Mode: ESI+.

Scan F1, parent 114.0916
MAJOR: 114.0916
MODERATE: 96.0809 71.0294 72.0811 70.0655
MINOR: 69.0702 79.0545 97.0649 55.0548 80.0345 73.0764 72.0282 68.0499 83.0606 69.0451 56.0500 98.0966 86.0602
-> The ion is C6H12NO+. Elutes at 6.2 min.
Peaks: 55.0548 C4H7+ loss of C2H5NO | 56.0500 C3H6N+ loss of C3H6O | 68.0499 C4H6N+ loss of C2H6O | 69.0702 C5H9+ loss of CH3NO | 70.0655 C4H8N+ loss of C2H4O | 72.0811 C4H10N+ loss of C2H2O | 79.0545 C6H7+ loss of H2O + NH3 | 86.0602 C4H8NO+ loss of C2H4 | 96.0809 C6H10N+ loss of H2O | 97.0649 C6H9O+ loss of NH3 | 114.0916 C6H12NO+ precursor

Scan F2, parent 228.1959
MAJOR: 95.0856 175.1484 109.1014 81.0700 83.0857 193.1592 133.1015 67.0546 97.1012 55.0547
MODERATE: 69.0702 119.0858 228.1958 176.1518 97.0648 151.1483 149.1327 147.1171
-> The ion is C13H26NO2+. Elutes at 5.7 min.
Peaks: 55.0547 C4H7+ loss of C9H19NO2 | 67.0546 C5H7+ loss of C8H19NO2 | 69.0702 C5H9+ loss of C8H17NO2 | 81.0700 C6H9+ loss of C7H17NO2 | 83.0857 C6H11+ loss of C7H15NO2 | 95.0856 C7H11+ loss of C6H15NO2 | 97.0648 C6H9O+ loss of C7H17NO | 97.1012 C7H13+ loss of C6H13NO2 | 109.1014 C8H13+ loss of C5H13NO2 | 119.0858 C9H11+ loss of C4H15NO2 | 133.1015 C10H13+ loss of C3H13NO2 | 147.1171 C11H15+ loss of C2H11NO2 | 149.1327 C11H17+ loss of C2H9NO2 | 151.1483 C11H19+ loss of C2H7NO2 | 175.1484 C13H19+ loss of 2 H2O + NH3 | 193.1592 C13H21O+ loss of H2O + NH3 | 228.1958 C13H26NO2+ precursor

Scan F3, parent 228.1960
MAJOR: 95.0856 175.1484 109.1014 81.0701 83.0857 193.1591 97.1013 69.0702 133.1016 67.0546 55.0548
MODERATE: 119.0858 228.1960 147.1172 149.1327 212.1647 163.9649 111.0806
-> The ion is C13H26NO2+. Likely class: Fatty Acyls. Elutes at 5.9 min.
Peaks: 55.0548 C4H7+ loss of C9H19NO2 | 67.0546 C5H7+ loss of C8H19NO2 | 69.0702 C5H9+ loss of C8H17NO2 | 81.0701 C6H9+ loss of C7H17NO2 | 83.0857 C6H11+ loss of C7H15NO2 | 95.0856 C7H11+ loss of C6H15NO2 | 97.1013 C7H13+ loss of C6H13NO2 | 109.1014 C8H13+ loss of C5H13NO2 | 111.0806 C7H11O+ loss of C6H15NO | 119.0858 C9H11+ loss of C4H15NO2 | 133.1016 C10H13+ loss of C3H13NO2 | 147.1172 C11H15+ loss of C2H11NO2 | 149.1327 C11H17+ loss of C2H9NO2 | 175.1484 C13H19+ loss of 2 H2O + NH3 | 193.1591 C13H21O+ loss of H2O + NH3 | 212.1647 C12H22NO2+ loss of CH4 | 228.1960 C13H26NO2+ precursor

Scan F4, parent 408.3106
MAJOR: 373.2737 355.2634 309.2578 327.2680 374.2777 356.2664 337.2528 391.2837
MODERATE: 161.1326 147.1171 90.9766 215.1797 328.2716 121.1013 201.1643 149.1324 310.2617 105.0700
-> The ion is C24H42NO4+. Likely class: Steroids and steroid derivatives. Elutes at 4.5 min.
Peaks: 105.0700 C8H9+ | 121.1013 C9H13+ | 147.1171 C11H15+ | 149.1324 C11H17+ | 161.1326 C12H17+ | 201.1643 C15H21+ | 215.1797 C16H23+ loss of C8H19NO4 | 309.2578 C23H33+ loss of CH9NO4 | 327.2680 C23H35O+ loss of CH7NO3 | 337.2528 C24H33O+ loss of H9NO3 | 355.2634 C24H35O2+ loss of 2 H2O + NH3 | 373.2737 C24H37O3+ loss of H2O + NH3 | 391.2837 C24H39O4+ loss of NH3

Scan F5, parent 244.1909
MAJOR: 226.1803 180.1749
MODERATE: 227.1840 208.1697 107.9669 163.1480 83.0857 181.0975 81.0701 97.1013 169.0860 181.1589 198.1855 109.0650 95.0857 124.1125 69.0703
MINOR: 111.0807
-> Ion C13H26NO3+, likely [M+H]+ of C13H25NO3; structure open. Likely class: Fatty Acyls. Elutes at 5.9 min.
Peaks: 69.0703 C5H9+ loss of C8H17NO3 | 81.0701 C6H9+ loss of C7H17NO3 | 83.0857 C6H11+ loss of C7H15NO3 | 95.0857 C7H11+ loss of C6H15NO3 | 97.1013 C7H13+ loss of C6H13NO3 | 109.0650 C7H9O+ loss of C6H17NO2 | 111.0807 C7H11O+ loss of C6H15NO2 | 124.1125 C8H14N+ loss of C5H12O3 | 163.1480 C12H19+ loss of CH7NO3 | 180.1749 C12H22N+ loss of CH2O2 + H2O | 181.1589 C12H21O+ loss of CH5NO2 | 198.1855 C12H24NO+ loss of CH2O2 | 208.1697 C13H22NO+ loss of 2 H2O | 226.1803 C13H24NO2+ loss of H2O
Candidates for C13H25NO3 [M+H]+, with the chance of each: 13-amino-13-oxotridecanoic acid, NC(=O)CCCCCCCCCCCC(=O)O (in silico): 0.21 | none of these: 0.79

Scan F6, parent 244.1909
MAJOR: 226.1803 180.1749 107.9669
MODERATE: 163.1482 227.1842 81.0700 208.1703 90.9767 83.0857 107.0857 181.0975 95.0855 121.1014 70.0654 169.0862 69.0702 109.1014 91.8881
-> Ion C13H26NO3+, likely [M+H]+ of C13H25NO3; structure open. Likely class: Fatty Acyls. Elutes at 5.3 min.
Peaks: 69.0702 C5H9+ loss of C8H17NO3 | 70.0654 C4H8N+ loss of C9H18O3 | 81.0700 C6H9+ loss of C7H17NO3 | 83.0857 C6H11+ loss of C7H15NO3 | 95.0855 C7H11+ loss of C6H15NO3 | 107.0857 C8H11+ loss of C5H15NO3 | 109.1014 C8H13+ loss of C5H13NO3 | 121.1014 C9H13+ loss of C4H13NO3 | 163.1482 C12H19+ loss of CH7NO3 | 180.1749 C12H22N+ loss of CH2O2 + H2O | 208.1703 C13H22NO+ loss of 2 H2O | 226.1803 C13H24NO2+ loss of H2O
Candidates for C13H25NO3 [M+H]+, with the chance of each: 13-amino-13-oxotridecanoic acid, NC(=O)CCCCCCCCCCCC(=O)O (in silico): 0.13 | N-Undecanoylglycine, CCCCCCCCCCC(=O)NCC(=O)O: 0.05 | none of these: 0.82

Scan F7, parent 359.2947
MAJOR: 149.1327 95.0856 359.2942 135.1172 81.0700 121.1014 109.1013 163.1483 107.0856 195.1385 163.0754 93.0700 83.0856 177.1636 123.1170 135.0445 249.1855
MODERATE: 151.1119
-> [M+H-H2O]+, C24H40O3, CC(CCC(=O)O)C1CCC2C3CCC4CC(O)CCC4(C)C3CCC12C, Lithocholic acid [level 2]. Class: Lipids and lipid-like molecules / Steroids and steroid derivatives. Elutes at 5.8 min.
Peaks: 81.0700 C6H9+ | 83.0856 C6H11+ | 93.0700 C7H9+ | 95.0856 C7H11+ | 107.0856 C8H11+ | 109.1013 C8H13+ | 121.1014 C9H13+ | 123.1170 C9H15+ | 135.1172 C10H15+ | 149.1327 C11H17+ | 163.1483 C12H19+ loss of C12H20O2 | 177.1636 C13H21+ loss of C11H18O2 | 195.1385 C12H19O2+ loss of C12H20 | 249.1855 C16H25O2+ loss of C8H14 | 359.2942 C24H39O2+ precursor

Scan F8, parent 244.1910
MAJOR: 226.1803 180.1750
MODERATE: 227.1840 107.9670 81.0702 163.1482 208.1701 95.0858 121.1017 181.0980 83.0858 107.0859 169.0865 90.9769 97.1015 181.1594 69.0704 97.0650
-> Ion C13H26NO3+, likely [M+H]+ of C13H25NO3; structure open. Likely class: Fatty Acyls. Elutes at 6.0 min.
Peaks: 69.0704 C5H9+ loss of C8H17NO3 | 81.0702 C6H9+ loss of C7H17NO3 | 83.0858 C6H11+ loss of C7H15NO3 | 95.0858 C7H11+ loss of C6H15NO3 | 97.0650 C6H9O+ loss of C7H17NO2 | 97.1015 C7H13+ loss of C6H13NO3 | 107.0859 C8H11+ loss of C5H15NO3 | 121.1017 C9H13+ loss of C4H13NO3 | 163.1482 C12H19+ loss of CH7NO3 | 180.1750 C12H22N+ loss of CH2O2 + H2O | 181.1594 C12H21O+ loss of CH5NO2 | 208.1701 C13H22NO+ loss of 2 H2O | 226.1803 C13H24NO2+ loss of H2O
Candidates for C13H25NO3 [M+H]+, with the chance of each: 13-amino-13-oxotridecanoic acid, NC(=O)CCCCCCCCCCCC(=O)O (in silico): 0.13 | N-Undecanoylglycine, CCCCCCCCCCC(=O)NCC(=O)O: 0.05 | none of these: 0.82

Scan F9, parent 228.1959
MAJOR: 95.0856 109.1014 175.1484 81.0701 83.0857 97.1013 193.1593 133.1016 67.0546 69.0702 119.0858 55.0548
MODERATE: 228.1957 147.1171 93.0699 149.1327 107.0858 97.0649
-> The ion is C13H26NO2+. Likely class: Fatty Acyls. Elutes at 4.6 min.
Peaks: 55.0548 C4H7+ loss of C9H19NO2 | 67.0546 C5H7+ loss of C8H19NO2 | 69.0702 C5H9+ loss of C8H17NO2 | 81.0701 C6H9+ loss of C7H17NO2 | 83.0857 C6H11+ loss of C7H15NO2 | 93.0699 C7H9+ loss of C6H17NO2 | 95.0856 C7H11+ loss of C6H15NO2 | 97.0649 C6H9O+ loss of C7H17NO | 97.1013 C7H13+ loss of C6H13NO2 | 107.0858 C8H11+ loss of C5H15NO2 | 109.1014 C8H13+ loss of C5H13NO2 | 119.0858 C9H11+ loss of C4H15NO2 | 133.1016 C10H13+ loss of C3H13NO2 | 147.1171 C11H15+ loss of C2H11NO2 | 149.1327 C11H17+ loss of C2H9NO2 | 175.1484 C13H19+ loss of 2 H2O + NH3 | 193.1593 C13H21O+ loss of H2O + NH3 | 228.1957 C13H26NO2+ precursor

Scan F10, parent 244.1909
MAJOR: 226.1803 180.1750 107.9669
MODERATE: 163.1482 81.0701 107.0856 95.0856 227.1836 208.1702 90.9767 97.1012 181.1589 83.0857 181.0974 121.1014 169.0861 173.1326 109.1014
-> Ion C13H26NO3+, likely [M+H]+ of C13H25NO3; structure open. Elutes at 5.7 min.
Peaks: 81.0701 C6H9+ loss of C7H17NO3 | 83.0857 C6H11+ loss of C7H15NO3 | 95.0856 C7H11+ loss of C6H15NO3 | 97.1012 C7H13+ loss of C6H13NO3 | 107.0856 C8H11+ loss of C5H15NO3 | 109.1014 C8H13+ loss of C5H13NO3 | 121.1014 C9H13+ loss of C4H13NO3 | 163.1482 C12H19+ loss of CH7NO3 | 173.1326 C13H17+ loss of H9NO3 | 180.1750 C12H22N+ loss of CH2O2 + H2O | 181.1589 C12H21O+ loss of CH5NO2 | 208.1702 C13H22NO+ loss of 2 H2O | 226.1803 C13H24NO2+ loss of H2O
Candidates for C13H25NO3 [M+H]+, with the chance of each: 13-amino-13-oxotridecanoic acid, NC(=O)CCCCCCCCCCCC(=O)O (in silico): 0.21 | none of these: 0.79

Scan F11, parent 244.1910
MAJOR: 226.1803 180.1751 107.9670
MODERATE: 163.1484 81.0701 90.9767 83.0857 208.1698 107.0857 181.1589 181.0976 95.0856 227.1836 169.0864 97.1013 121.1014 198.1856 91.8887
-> Ion C13H26NO3+, likely [M+H]+ of C13H25NO3; structure open. Likely class: Fatty Acyls. Elutes at 5.5 min.
Peaks: 81.0701 C6H9+ loss of C7H17NO3 | 83.0857 C6H11+ loss of C7H15NO3 | 95.0856 C7H11+ loss of C6H15NO3 | 97.1013 C7H13+ loss of C6H13NO3 | 107.0857 C8H11+ loss of C5H15NO3 | 121.1014 C9H13+ loss of C4H13NO3 | 163.1484 C12H19+ loss of CH7NO3 | 180.1751 C12H22N+ loss of CH2O2 + H2O | 181.1589 C12H21O+ loss of CH5NO2 | 198.1856 C12H24NO+ loss of CH2O2 | 208.1698 C13H22NO+ loss of 2 H2O | 226.1803 C13H24NO2+ loss of H2O
Candidates for C13H25NO3 [M+H]+, with the chance of each: 13-amino-13-oxotridecanoic acid, NC(=O)CCCCCCCCCCCC(=O)O (in silico): 0.21 | none of these: 0.79

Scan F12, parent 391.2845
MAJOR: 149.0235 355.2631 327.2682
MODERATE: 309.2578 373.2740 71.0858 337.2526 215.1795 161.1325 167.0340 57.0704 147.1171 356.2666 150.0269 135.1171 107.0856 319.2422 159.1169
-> The ion is C24H39O4+. Likely class: Steroids and steroid derivatives. Elutes at 4.5 min.
Peaks: 57.0704 C4H9+ | 71.0858 C5H11+ | 107.0856 C8H11+ | 135.1171 C10H15+ | 147.1171 C11H15+ | 149.0235 C8H5O3+ | 159.1169 C12H15+ | 161.1325 C12H17+ | 167.0340 C8H7O4+ | 215.1795 C16H23+ loss of C8H16O4 | 309.2578 C23H33+ loss of CH6O4 | 319.2422 C24H31+ loss of H8O4 | 327.2682 C23H35O+ loss of CH2O2 + H2O | 337.2526 C24H33O+ loss of 3 H2O | 355.2631 C24H35O2+ loss of 2 H2O | 373.2740 C24H37O3+ loss of H2O

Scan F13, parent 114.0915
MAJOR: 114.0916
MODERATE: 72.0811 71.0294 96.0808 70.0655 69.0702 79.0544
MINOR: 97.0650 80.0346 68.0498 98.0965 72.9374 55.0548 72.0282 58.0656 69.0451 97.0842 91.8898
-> The ion is C6H12NO+. Elutes at 5.0 min.
Peaks: 55.0548 C4H7+ loss of C2H5NO | 58.0656 C3H8N+ loss of C3H4O | 68.0498 C4H6N+ loss of C2H6O | 69.0702 C5H9+ loss of CH3NO | 70.0655 C4H8N+ loss of C2H4O | 72.0811 C4H10N+ loss of C2H2O | 79.0544 C6H7+ loss of H2O + NH3 | 96.0808 C6H10N+ loss of H2O | 97.0650 C6H9O+ loss of NH3 | 114.0916 C6H12NO+ precursor

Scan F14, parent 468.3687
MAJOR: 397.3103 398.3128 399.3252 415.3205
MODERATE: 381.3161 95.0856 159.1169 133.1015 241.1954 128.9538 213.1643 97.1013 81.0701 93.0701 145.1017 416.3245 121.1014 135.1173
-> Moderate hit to trihydroxycholestanoic acid, CC(CCCC(C)C1CCC2C3C(O)CC4CC(O)CCC4(C)C3CC(O)C12C)C(=O)O; C27H46O5 as [M+NH4]+. The formula is firmer than the structure. Elutes at 4.4 min.
Peaks: 81.0701 C6H9+ | 93.0701 C7H9+ | 95.0856 C7H11+ | 97.1013 C7H13+ | 121.1014 C9H13+ | 133.1015 C10H13+ | 135.1173 C10H15+ | 145.1017 C11H13+ | 159.1169 C12H15+ | 213.1643 C16H21+ | 241.1954 C18H25+ | 397.3103 C27H41O2+ loss of H9NO3 | 415.3205 C27H43O3+ loss of 2 H2O + NH3

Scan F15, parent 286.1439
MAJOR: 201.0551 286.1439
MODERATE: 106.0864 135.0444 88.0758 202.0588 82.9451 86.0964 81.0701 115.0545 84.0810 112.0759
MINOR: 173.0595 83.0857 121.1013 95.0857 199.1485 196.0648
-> Tentative: Piperine (C17H19NO3, [M+H]+), c1cc2c(cc1C=CC=CC(=O)N1CCCCC1)OCO2, or a close isomer. Belongs to Alkaloids and derivatives. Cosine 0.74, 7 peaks. Elutes at 4.8 min.
Peaks: 84.0810 C5H10N+ | 86.0964 C5H12N+ | 112.0759 C6H10NO+ loss of C11H10O2 | 115.0545 C9H7+ loss of C8H13NO3 | 135.0444 C8H7O2+ loss of C9H13NO | 173.0595 C11H9O2+ loss of C6H11NO | 201.0551 C12H9O3+ loss of C5H11N | 286.1439 C17H20NO3+ precursor

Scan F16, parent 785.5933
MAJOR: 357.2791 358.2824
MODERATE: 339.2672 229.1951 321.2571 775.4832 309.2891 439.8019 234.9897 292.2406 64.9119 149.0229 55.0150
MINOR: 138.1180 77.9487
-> The ion is C48H81O8+. Likely class: Steroids and steroid derivatives. Elutes at 5.1 min.
Peaks: 149.0229 C8H5O3+ | 229.1951 C17H25+ | 321.2571 C24H33+ | 357.2791 C24H37O2+
Candidates for C24H40O4 [2M+H]+, with the chance of each: Deoxycholic acid, CC(CCC(=O)O)C1CCC2C3CCC4CC(O)CCC4(C)C3CC(O)C12C: 0.30 | none of these: 0.70

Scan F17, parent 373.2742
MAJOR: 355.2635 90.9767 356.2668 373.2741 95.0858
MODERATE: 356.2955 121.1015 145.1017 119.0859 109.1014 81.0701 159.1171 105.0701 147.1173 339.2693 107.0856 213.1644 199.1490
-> The ion is C24H37O3+. May be an in-source fragment. Elutes at 4.4 min.
Peaks: 81.0701 C6H9+ | 95.0858 C7H11+ | 105.0701 C8H9+ | 107.0856 C8H11+ | 109.1014 C8H13+ | 119.0859 C9H11+ | 121.1015 C9H13+ | 145.1017 C11H13+ | 147.1173 C11H15+ | 159.1171 C12H15+ | 199.1490 C15H19+ loss of C9H18O3 | 213.1644 C16H21+ loss of C8H16O3 | 355.2635 C24H35O2+ loss of H2O | 373.2741 C24H37O3+ precursor

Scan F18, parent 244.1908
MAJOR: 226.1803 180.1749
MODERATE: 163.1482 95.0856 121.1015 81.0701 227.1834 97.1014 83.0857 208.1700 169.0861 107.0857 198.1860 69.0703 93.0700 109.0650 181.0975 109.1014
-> Ion C13H26NO3+, likely [M+H]+ of C13H25NO3; structure open. Likely class: Fatty Acyls. Elutes at 5.0 min.
Peaks: 69.0703 C5H9+ loss of C8H17NO3 | 81.0701 C6H9+ loss of C7H17NO3 | 83.0857 C6H11+ loss of C7H15NO3 | 93.0700 C7H9+ loss of C6H17NO3 | 95.0856 C7H11+ loss of C6H15NO3 | 97.1014 C7H13+ loss of C6H13NO3 | 107.0857 C8H11+ loss of C5H15NO3 | 109.0650 C7H9O+ loss of C6H17NO2 | 109.1014 C8H13+ loss of C5H13NO3 | 121.1015 C9H13+ loss of C4H13NO3 | 163.1482 C12H19+ loss of CH7NO3 | 180.1749 C12H22N+ loss of CH2O2 + H2O | 198.1860 C12H24NO+ loss of CH2O2 | 208.1700 C13H22NO+ loss of 2 H2O | 226.1803 C13H24NO2+ loss of H2O
Candidates for C13H25NO3 [M+H]+, with the chance of each: 13-amino-13-oxotridecanoic acid, NC(=O)CCCCCCCCCCCC(=O)O (in silico): 0.21 | none of these: 0.79

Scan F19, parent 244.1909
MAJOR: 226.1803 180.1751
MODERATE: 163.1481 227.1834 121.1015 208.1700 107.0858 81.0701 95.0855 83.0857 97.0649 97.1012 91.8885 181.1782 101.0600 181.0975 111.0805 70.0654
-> Ion C13H26NO3+, likely [M+H]+ of C13H25NO3; structure open. Likely class: Fatty Acyls. Elutes at 4.6 min.
Peaks: 70.0654 C4H8N+ loss of C9H18O3 | 81.0701 C6H9+ loss of C7H17NO3 | 83.0857 C6H11+ loss of C7H15NO3 | 95.0855 C7H11+ loss of C6H15NO3 | 97.0649 C6H9O+ loss of C7H17NO2 | 97.1012 C7H13+ loss of C6H13NO3 | 101.0600 C5H9O2+ loss of C8H17NO | 107.0858 C8H11+ loss of C5H15NO3 | 111.0805 C7H11O+ loss of C6H15NO2 | 121.1015 C9H13+ loss of C4H13NO3 | 163.1481 C12H19+ loss of CH7NO3 | 180.1751 C12H22N+ loss of CH2O2 + H2O | 208.1700 C13H22NO+ loss of 2 H2O | 226.1803 C13H24NO2+ loss of H2O
Candidates for C13H25NO3 [M+H]+, with the chance of each: 13-amino-13-oxotridecanoic acid, NC(=O)CCCCCCCCCCCC(=O)O (in silico): 0.21 | none of these: 0.79

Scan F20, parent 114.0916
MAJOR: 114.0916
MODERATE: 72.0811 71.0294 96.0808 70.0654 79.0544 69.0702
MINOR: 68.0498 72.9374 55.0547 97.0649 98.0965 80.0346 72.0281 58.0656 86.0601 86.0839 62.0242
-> The ion is C6H12NO+. Elutes at 4.4 min.
Peaks: 55.0547 C4H7+ loss of C2H5NO | 58.0656 C3H8N+ loss of C3H4O | 68.0498 C4H6N+ loss of C2H6O | 69.0702 C5H9+ loss of CH3NO | 70.0654 C4H8N+ loss of C2H4O | 72.0811 C4H10N+ loss of C2H2O | 79.0544 C6H7+ loss of H2O + NH3 | 86.0601 C4H8NO+ loss of C2H4 | 96.0808 C6H10N+ loss of H2O | 97.0649 C6H9O+ loss of NH3 | 114.0916 C6H12NO+ precursor
